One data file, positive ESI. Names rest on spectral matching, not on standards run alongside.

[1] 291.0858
139.0388 / 999 (C7H7O3+); 123.0441 / 483 (C7H7O2+); 259.1148 / 327; 147.0438 / 194 (C9H7O2+); 165.0544 / 149 (C9H9O3+); 207.0649 / 144 (C11H11O4+); 179.0699 / 40 (C10H11O3+)
ID: epicatechin, C15H14O6, [M+H]+, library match (level 2). SMILES C1c2c(O)cc(O)cc2OC(c2ccc(O)c(O)c2)C1O Could also be 3`,4,4`,5,7-Pentahydroxyflavan (Oc1cc(O)c2c(c1)OC(c1ccc(O)c(O)c1)CC2O). RT = 0.6 min

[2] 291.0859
139.0388 / 999 (C7H7O3+); 123.0441 / 476 (C7H7O2+); 147.0439 / 194 (C9H7O2+); 165.0545 / 149 (C9H9O3+); 207.0649 / 149 (C11H11O4+); 161.0596 / 42 (C10H9O2+)
ID: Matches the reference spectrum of epicatechin. Formula C15H14O6, ion [M+H]+, structure Oc1cc(O)c2c(c1)OC(c1ccc(O)c(O)c1)C(O)C2. The isomer 3`,4,4`,5,7-Pentahydroxyflavan (Oc1cc(O)c2c(c1)OC(c1ccc(O)c(O)c1)CC2O) fits about as well. RT = 0.7 min

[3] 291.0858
139.0389 / 999 (C7H7O3+); 123.0442 / 487 (C7H7O2+); 147.0439 / 198 (C9H7O2+); 165.0545 / 153 (C9H9O3+); 207.0649 / 140 (C11H11O4+); 161.0594 / 42 (C10H9O2+)
ID: [M+H]+, C15H14O6, Oc1cc(O)c2c(c1)OC(c1ccc(O)c(O)c1)C(O)C2, epicatechin [level 2] Alternative with the same formula: 3`,4,4`,5,7-Pentahydroxyflavan (Oc1cc(O)c2c(c1)OC(c1ccc(O)c(O)c1)CC2O). RT = 0.8 min

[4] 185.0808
153.0545 / 999 (C8H9O3+); 185.0807 / 432 (C9H13O4+ precursor); 125.0598 / 306 (C7H9O2+); 154.0623 / 254 (C8H10O3+•); 170.0571 / 69; 110.0364 / 46
ID: [M+H]+ of 3,4,5-Trimethoxyphenol (C9H12O4); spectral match. c1(O)cc(OC)c(OC)c(OC)c1. RT = 1.1 min

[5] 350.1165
106.0654 / 999 (C7H8N+ from *C(N)c1ccccc1); 160.0426 / 280 (C6H10NO2S+); 192.0475 / 267 (C10H10NOS+); 174.0546 / 257 (C10H8NO2+); 114.0010 / 110 (C4H4NOS+); 164.0529 / 93 (C9H10NS+); 114.0374 / 58 (C5H8NS+)
ID: Level 2: Ampicillin | C16H19N3O4S | [M+H]+ | CC1(C)SC2C(NC(=O)C(N)c3ccccc3)C(=O)N2C1C(=O)O. RT = 1.1 min

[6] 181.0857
181.0857 / 999 (C10H13O3+ precursor); 163.0752 / 870 (C10H11O2+); 135.0804 / 584 (C9H11O+); 153.0908 / 229; 121.0649 / 164 (C8H9O+); 123.0805 / 158; 111.0805 / 142; 107.0857 / 125; 121.1012 / 115; 139.9818 / 112; 117.0700 / 98; 139.0751 / 83 (C8H11O2+); 123.0442 / 55; 109.0650 / 49; 163.1115 / 48; 105.0703 / 43 (C8H9+); 125.0599 / 38; 145.0645 / 36
ID: Level 3: C10H12O3 | [M+H]+ | 1-acetyl-2,4-dimethoxybenzene or isomer | COc1ccc(C(C)=O)c(OC)c1. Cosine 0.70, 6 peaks. RT = 1.1 min

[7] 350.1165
106.0654 / 999 (C7H8N+ from *C(N)c1ccccc1); 192.0475 / 242 (C10H10NOS+); 160.0426 / 218 (C6H10NO2S+); 174.0548 / 215 (C10H8NO2+); 114.0009 / 96 (C4H4NOS+); 164.0525 / 88 (C9H10NS+); 114.0376 / 47 (C5H8NS+)
ID: [M+H]+ of Ampicillin (C16H19N3O4S); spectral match. CC1(C)SC2C(NC(=O)C(N)c3ccccc3)C(=O)N2C1C(=O)O. RT = 1.2 min

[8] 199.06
140.0467 / 999 (C7H8O3+•); 155.0701 / 240 (C8H11O3+); 123.0441 / 169 (C7H7O2+); 111.1171 / 97; 181.0865 / 97; 199.0594 / 64 (C9H11O5+ precursor); 181.0496 / 63 (C9H9O4+); 163.0749 / 62; 135.0802 / 59; 139.0753 / 58; 111.0807 / 51; 153.0912 / 50; 181.1218 / 45
ID: [M+H]+ of C9H10O5. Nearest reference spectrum Syringic acid, COc1cc(C(=O)O)cc(OC)c1O; the fit is partial, so an isomer is as likely. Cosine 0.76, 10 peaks. RT = 1.2 min

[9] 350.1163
106.0654 / 999 (C7H8N+ from *C(N)c1ccccc1); 192.0475 / 249 (C10H10NOS+); 160.0425 / 231 (C6H10NO2S+); 174.0548 / 225 (C10H8NO2+); 114.0010 / 125 (C4H4NOS+); 164.0526 / 99 (C9H10NS+); 114.0374 / 49 (C5H8NS+)
ID: C16H19N3O4S, seen as [M+H]+. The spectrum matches Ampicillin, CC1(C)SC2C(NC(=O)C(N)c3ccccc3)C(=O)N2C1C(=O)O (MSI level 2). RT = 1.3 min

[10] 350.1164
106.0654 / 999 (C7H8N+ from *C(N)c1ccccc1); 160.0425 / 261 (C6H10NO2S+); 192.0474 / 252 (C10H10NOS+); 174.0548 / 248 (C10H8NO2+); 114.0009 / 111 (C4H4NOS+); 164.0527 / 91 (C9H10NS+); 114.0373 / 53 (C5H8NS+)
ID: Level 2: Ampicillin | C16H19N3O4S | [M+H]+ | CC1(C)SC2C(NC(=O)C(N)c3ccccc3)C(=O)N2C1C(=O)O. RT = 1.5 min

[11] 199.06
140.0466 / 999 (C7H8O3+•); 155.0700 / 229 (C8H11O3+); 123.0441 / 181 (C7H7O2+); 181.0857 / 68; 181.0495 / 59 (C9H9O4+); 199.0618 / 59 (C9H11O5+ precursor); 153.0910 / 54; 111.1171 / 43; 135.0802 / 40
ID: Level 3: C9H10O5 | [M+H]+ | Syringic acid or isomer | COc1cc(C(=O)O)cc(OC)c1O. RT = 2.2 min

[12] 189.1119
125.0961 / 999 (C8H13O+); 189.1118 / 220 (C9H17O4+ precursor); 171.1014 / 182 (C9H15O3+); 107.0857 / 178 (C8H11+); 135.0802 / 96 (C9H11O+); 153.0909 / 41 (C9H13O2+)
ID: [M+H]+ of C9H16O4. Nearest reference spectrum Azelaic acid, O=C(O)CCCCCCCC(=O)O; the fit is partial, so an isomer is as likely. In shorthand, FA 9:1;O2. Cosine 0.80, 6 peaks. RT = 2.5 min

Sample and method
The study covers: Homo sapiens, Felis catus
Acquired on: qExactive
Extract: 70% methanol swab extract
Method: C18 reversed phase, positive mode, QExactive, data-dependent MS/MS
Data set: Fermentation Festival Samples GNPS
